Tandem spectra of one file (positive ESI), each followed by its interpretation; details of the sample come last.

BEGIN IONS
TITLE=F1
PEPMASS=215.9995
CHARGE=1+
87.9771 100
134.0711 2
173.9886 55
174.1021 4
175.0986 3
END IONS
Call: No confident match or formula. Retention time: 12.8 min.

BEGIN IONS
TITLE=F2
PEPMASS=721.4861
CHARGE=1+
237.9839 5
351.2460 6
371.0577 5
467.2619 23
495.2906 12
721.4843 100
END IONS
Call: Not annotated. Retention time: 12.7 min.

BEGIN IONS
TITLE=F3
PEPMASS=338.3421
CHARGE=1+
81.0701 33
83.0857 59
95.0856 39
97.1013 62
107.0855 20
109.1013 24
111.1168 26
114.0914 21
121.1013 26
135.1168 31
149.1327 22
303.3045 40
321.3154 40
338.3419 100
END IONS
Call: Composition C22H44NO+; not identified further. (p = 1.00). Retention time: 12.5 min.
Fragment ions: 81.0701: C6H9+; 83.0857: C6H11+; 95.0856: C7H11+; 97.1013: C7H13+; 107.0855: C8H11+; 109.1013: C8H13+; 111.1168: C8H15+; 114.0914: C6H12NO+; 135.1168: C10H15+; 149.1327: C11H17+; 303.3045: C22H39+; 321.3154: C22H41O+; 338.3419: C22H44NO+ (precursor)

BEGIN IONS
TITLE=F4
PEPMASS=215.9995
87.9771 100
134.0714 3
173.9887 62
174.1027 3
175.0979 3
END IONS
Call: Not annotated. Retention time: 13.0 min.

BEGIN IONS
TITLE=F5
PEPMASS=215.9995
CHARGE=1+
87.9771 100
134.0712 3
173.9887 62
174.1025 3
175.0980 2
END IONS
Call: Not annotated. Retention time: 12.9 min.

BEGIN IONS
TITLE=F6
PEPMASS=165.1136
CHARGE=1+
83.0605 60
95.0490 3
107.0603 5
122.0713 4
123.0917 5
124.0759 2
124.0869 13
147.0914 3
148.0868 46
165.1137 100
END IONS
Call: Composition C8H13N4+; not identified further. (p = 1.00). Retention time: 12.3 min.
Fragment ions: 83.0605: C4H7N2+; 107.0603: C6H7N2+; 122.0713: C6H8N3+; 124.0869: C6H10N3+; 148.0868: C8H10N3+; 165.1137: C8H13N4+ (precursor)

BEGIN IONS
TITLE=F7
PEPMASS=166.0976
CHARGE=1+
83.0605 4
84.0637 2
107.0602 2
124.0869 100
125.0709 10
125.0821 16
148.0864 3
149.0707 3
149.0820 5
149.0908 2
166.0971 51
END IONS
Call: C8H12N3O+; most likely C8H11N3O as [M+H]+. No structure assigned. (p = 0.88). Retention time: 12.3 min.
Chance of each structure for C8H11N3O [M+H]+: N-(2,5-dimethylpyrimidin-4-yl)acetamide, CC(=O)Nc1nc(C)ncc1C (in silico) 9%; CC(=O)Nc1cnc(C)nc1C (in silico) 4%; CC(=O)Nc1nc(C)cnc1C (in silico) 4%; not listed 83%
Fragment ions: 124.0869: C6H10N3+; 125.0709: C6H9N2O+; 166.0971: C8H12N3O+ (precursor)

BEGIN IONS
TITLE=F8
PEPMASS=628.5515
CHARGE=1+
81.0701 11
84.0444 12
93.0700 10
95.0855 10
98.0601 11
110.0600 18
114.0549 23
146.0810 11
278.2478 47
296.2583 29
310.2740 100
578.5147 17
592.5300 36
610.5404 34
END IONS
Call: Composition C37H74NO6+; not identified further. (p = 0.99). Retention time: 12.2 min.
Fragment ions: 81.0701: C6H9+; 84.0444: C4H6NO+; 93.0700: C7H9+; 95.0855: C7H11+; 98.0601: C5H8NO+; 110.0600: C6H8NO+; 114.0549: C5H8NO2+; 146.0810: C6H12NO3+; 278.2478: C18H32NO+; 296.2583: C18H34NO2+; 310.2740: C19H36NO2+; 578.5147: C36H68NO4+; 592.5300: C37H70NO4+; 610.5404: C37H72NO5+

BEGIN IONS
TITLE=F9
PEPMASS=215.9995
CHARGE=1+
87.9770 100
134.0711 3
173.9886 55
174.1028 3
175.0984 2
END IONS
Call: Unknown. Retention time: 12.7 min.

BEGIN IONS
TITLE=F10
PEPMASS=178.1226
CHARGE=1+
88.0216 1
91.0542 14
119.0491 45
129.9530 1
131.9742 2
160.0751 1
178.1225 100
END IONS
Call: Composition C11H16NO+; not identified further. (p = 1.00). Retention time: 14.6 min.
Chance of each structure for C11H16NO [M]+: trimethyl(phenacyl)azanium, C[N+](C)(C)CC(=O)c1ccccc1 50%; not listed 50%
Fragment ions: 91.0542: C7H7+; 119.0491: C8H7O+; 178.1225: C11H16NO+ (precursor)

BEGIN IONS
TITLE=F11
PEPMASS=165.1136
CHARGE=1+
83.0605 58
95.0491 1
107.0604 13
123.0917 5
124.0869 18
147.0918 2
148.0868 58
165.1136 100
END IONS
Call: Composition C8H13N4+; not identified further. (p = 1.00). Retention time: 13.0 min.
Fragment ions: 83.0605: C4H7N2+; 107.0604: C6H7N2+; 124.0869: C6H10N3+; 148.0868: C8H10N3+; 165.1136: C8H13N4+ (precursor)

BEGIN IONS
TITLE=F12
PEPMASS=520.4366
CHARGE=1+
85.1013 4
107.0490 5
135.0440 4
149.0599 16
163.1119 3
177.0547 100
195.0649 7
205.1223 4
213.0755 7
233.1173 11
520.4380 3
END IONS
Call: C32H58NO4+; most likely C32H54O4 as [M+NH4]+. No structure assigned. (p = 0.93). Retention time: 12.8 min.
Fragment ions: 107.0490: C7H7O+; 149.0599: C9H9O2+; 177.0547: C10H9O3+; 195.0649: C10H11O4+; 233.1173: C14H17O3+; 520.4380: C32H58NO4+ (precursor)

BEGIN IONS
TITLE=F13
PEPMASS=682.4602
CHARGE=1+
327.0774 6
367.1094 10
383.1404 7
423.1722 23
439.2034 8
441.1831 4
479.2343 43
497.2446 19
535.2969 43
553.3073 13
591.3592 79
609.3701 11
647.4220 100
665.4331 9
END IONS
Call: No annotation. Retention time: 13.0 min.

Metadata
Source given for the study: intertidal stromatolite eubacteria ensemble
MS platform: Q Exactive
Study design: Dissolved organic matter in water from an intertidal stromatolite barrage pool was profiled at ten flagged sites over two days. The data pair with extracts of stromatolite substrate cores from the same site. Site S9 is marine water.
Material: pool water (dissolved organic matter)
Extract: methanol (100%)
Setting: stromatolite barrage pool
Method: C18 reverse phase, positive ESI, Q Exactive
Site: S5
Project: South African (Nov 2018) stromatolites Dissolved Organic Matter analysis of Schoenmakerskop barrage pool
